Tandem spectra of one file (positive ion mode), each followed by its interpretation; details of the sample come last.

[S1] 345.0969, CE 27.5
strong (>30%): 330.073 [C17H14O7+•] 345.097 [C18H17O7+ (precursor)]
medium (5-30%): 231.065 [C13H11O4+] 259.060 [C14H11O5+ (C4H6O2 lost)] 287.055 [C15H11O6+ (C3H6O lost)] 301.071 [C16H13O6+ (C2H4O lost)] 315.050 [C16H11O7+ (C2H6 lost)] 329.066 [C17H13O7+ (CH4 lost)]
weak (<5%): 151.039 [C8H7O3+] 167.034 [C8H7O4+] 203.070 [C12H11O3+] 302.078 314.042 316.054 331.077
Interpretation: [M+H]+ of Pachypodol (C18H16O7); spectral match. COc1cc(O)c2c(=O)c(OC)c(-c3ccc(O)c(OC)c3)oc2c1 The isomer Ayanin (COc1cc(O)c2c(=O)c(OC)c(-c3ccc(OC)c(O)c3)oc2c1) fits about as well. (Phenylpropanoids and polyketides / Flavonoids).

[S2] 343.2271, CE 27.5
strong (>30%): 67.055 [C5H7+] 81.071 [C6H9+] 91.055 [C7H7+] 93.070 [C7H9+] 95.050 [C6H7O+] 95.086 [C7H11+] 105.070 [C8H9+] 107.086 [C8H11+] 145.101 [C11H13+] 151.076 [C9H11O2+] 163.112 [C11H15O+] 343.227 [C22H31O3+ (precursor)]
medium (5-30%): 117.070 [C9H9+] 123.081 [C8H11O+] 135.081 [C9H11O+] 165.091 [C10H13O2+] 221.154 [C14H21O2+] 240.232
Interpretation: Ion formula C22H31O3+; adduct and structure open. (p = 1.00).

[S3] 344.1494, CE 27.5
strong (>30%): 145.028 [C9H5O2+] 177.055 [C10H9O3+]
medium (5-30%): 89.039 91.055 117.034 [C8H5O+] 119.049 [C8H7O+] 149.060 [C9H9O2+] 151.075 [C9H11O2+]
weak (<5%): 178.058
Interpretation: Neutral formula C19H21NO5 ([M+H]+); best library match n-feruloyl-3-methoxytyramine, SMILES COc1cc(C=CC(O)=NCCc2ccc(O)c(OC)c2)ccc1O. (Phenylpropanoids and polyketides / Cinnamic acids and derivatives). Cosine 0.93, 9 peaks.

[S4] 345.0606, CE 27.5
strong (>30%): 284.068 [C16H12O5+•] 330.037 [C16H10O8+•] 345.060 [C17H13O8+ (precursor)]
medium (5-30%): 177.055 [C10H9O3+] 178.058 213.055 [C13H9O3+] 241.050 [C14H9O4+] 285.039 [C15H9O6+ (C2H4O2 lost)] 287.019 287.055 [C15H11O6+ (C2H2O2 lost)] 311.055 312.062 313.035 [C16H9O7+ (CH4O lost)] 314.041 315.013 315.050 [C16H11O7+ (CH2O lost)] 329.065 330.074
Interpretation: Ion formula C17H13O8+; adduct and structure open. (p = 1.00).

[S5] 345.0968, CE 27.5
strong (>30%): 284.068 [C16H12O5+•] 345.097 [C18H17O7+ (precursor)]
medium (5-30%): 241.050 [C14H9O4+] 287.055 [C15H11O6+ (C3H6O lost)] 311.055 [C17H11O6+ (CH6O lost)] 312.062 [C17H12O6+•] 315.050 [C16H11O7+ (C2H6 lost)] 329.065 [C17H13O7+ (CH4 lost)] 330.073 [C17H14O7+•]
weak (<5%): 177.055 178.058 196.052 213.055 [C13H9O3+] 269.044 301.069 313.034 313.070 330.036
Interpretation: Level 3: related to the [M+H]+ ion of Quercetin Pentamethyl Ether, COc1cc(OC)c2c(=O)c(OC)c(-c3ccc(OC)c(OC)c3)oc2c1, with -C2H4 (-28.0313 Da). (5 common, 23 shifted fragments) Formula C18H16O7, [M+H]+. The formula is firmer than the structure.

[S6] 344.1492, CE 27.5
strong (>30%): 145.028 [C9H5O2+] 177.055 [C10H9O3+]
medium (5-30%): 89.039 91.055 117.034 [C8H5O+] 149.060 [C9H9O2+] 151.075 [C9H11O2+]
weak (<5%): 119.049 [C8H7O+] 146.032 178.058
Interpretation: [M+H]+ of n-feruloyl-3-methoxytyramine (C19H21NO5); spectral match. COc1cc(C=CC(O)=NCCc2ccc(O)c(OC)c2)ccc1O. Class: Phenylpropanoids and polyketides / Cinnamic acids and derivatives. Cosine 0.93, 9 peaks.

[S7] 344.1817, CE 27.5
strong (>30%): 86.061 [C4H8NO+] 153.018 [C7H5O4+] 203.103 [C8H15N2O4+]
medium (5-30%): 68.050 [C4H6N+] 70.066 [C4H8N+] 72.082 [C4H10N+] 114.092 [C6H12NO+]
weak (<5%): 58.066 79.019 86.097 125.024 157.098 185.093
Interpretation: Ion C15H26N3O6+, likely [M+H]+ of C15H25N3O6; structure open. Class: Carboxylic acids and derivatives. (p = 0.98).
Candidates for C15H25N3O6 [M+H]+, with the chance of each: 0.13 CC(=O)NC(C(=O)N1CC(O)CC1C(=O)NC(C)C(=O)O)C(C)C (in silico); 0.06 CC(C)CC(NC=O)C(=O)N1CC(O)CC1C(=O)NC(C)C(=O)O (in silico); 0.81 none of these

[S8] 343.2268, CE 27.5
strong (>30%): 67.055 [C5H7+] 79.055 [C6H7+] 81.071 [C6H9+] 91.055 [C7H7+] 93.071 [C7H9+] 95.050 [C6H7O+] 95.086 [C7H11+] 105.070 [C8H9+] 107.086 [C8H11+] 117.070 [C9H9+] 119.086 [C9H11+] 123.081 [C8H11O+] 145.101 [C11H13+] 151.076 [C9H11O2+] 163.112 [C11H15O+] 221.154 [C14H21O2+] 343.227 [C22H31O3+ (precursor)]
medium (5-30%): 135.081 [C9H11O+]
Interpretation: Ion formula C22H31O3+; adduct and structure open. (p = 1.00).

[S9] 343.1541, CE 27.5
strong (>30%): 137.060 [C8H9O2+] 145.029 [C9H5O2+] 161.060 [C10H9O2+] 175.076 [C11H11O2+] 177.055 [C10H9O3+] 311.128 [C19H19O4+ (CH4O lost)]
medium (5-30%): 91.055 [C7H7+] 103.055 [C8H7+] 107.050 [C7H7O+] 117.034 [C8H5O+] 151.076 [C9H11O2+] 162.068 [C10H10O2+•] 163.076 [C10H11O2+] 265.086 [C17H13O3+ (C3H10O2 lost)] 297.113 [C18H17O4+ (C2H6O lost)] 299.128 [C18H19O4+ (C2H4O lost)] 325.143 [C20H21O4+ (H2O lost)] 343.156 [C20H23O5+ (precursor)]
Interpretation: Ion formula C20H23O5+; adduct and structure open. (p = 1.00).

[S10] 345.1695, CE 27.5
strong (>30%): 137.060 [C8H9O2+] 163.075 [C10H11O2+] 177.091 [C11H13O2+]
medium (5-30%): 103.055 [C8H7+] 117.070 [C9H9+] 131.049 [C9H7O+] 151.075 [C9H11O2+] 175.076 [C11H11O2+] 195.102 [C11H15O3+] 221.117 [C13H17O3+]
weak (<5%): 91.055 105.070 115.055 121.065 122.037 123.081 178.094 203.107
Interpretation: Ion C20H25O5+, likely [M+H]+ of C20H24O5; structure open. (p = 0.92).

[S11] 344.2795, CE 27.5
strong (>30%): 55.055 [C4H7+] 57.071 [C4H9+] 67.055 [C5H7+] 69.071 [C5H9+] 71.086 [C5H11+] 79.055 [C6H7+] 81.071 [C6H9+] 88.076 91.055 [C7H7+] 93.070 [C7H9+] 95.086 [C7H11+] 100.113 149.133 [C11H17+] 212.763 277.217 [C18H29O2+ (CH9NO2 lost)]
medium (5-30%): 74.061 97.999 157.932
Interpretation: Ion formula C19H38NO4+; adduct and structure open. Class: Fatty Acyls. (p = 1.00).

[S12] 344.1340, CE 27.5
strong (>30%): 69.034 [C4H5O+] 70.066 [C4H8N+] 91.055 [C7H7+] 122.027 136.076 [C8H10NO+] 147.044 [C9H7O2+] 165.055 [C9H9O3+] 182.081 [C9H12NO3+] 255.104
medium (5-30%): 79.055 [C6H7+] 85.029 [C4H5O2+] 103.055 [C8H7+] 107.086 [C8H11+] 119.049 [C8H7O+] 125.096 [C8H13O+] 137.096 [C9H13O+] 205.123 [C13H17O2+] 231.135
Interpretation: Ion C15H22NO8+, likely [M+H]+ of C15H21NO8; structure open. (p = 0.91).
Candidates for C15H21NO8 [M+H]+, with the chance of each: 0.16 beta-Glucopyranosyl-O-tyrosine, NC(Cc1ccc(OC2OC(CO)C(O)C(O)C2O)cc1)C(=O)O; 0.84 none of these

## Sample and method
Organism listed for the study: Persicaria chinensis
MS platform: Q Exactive
Project: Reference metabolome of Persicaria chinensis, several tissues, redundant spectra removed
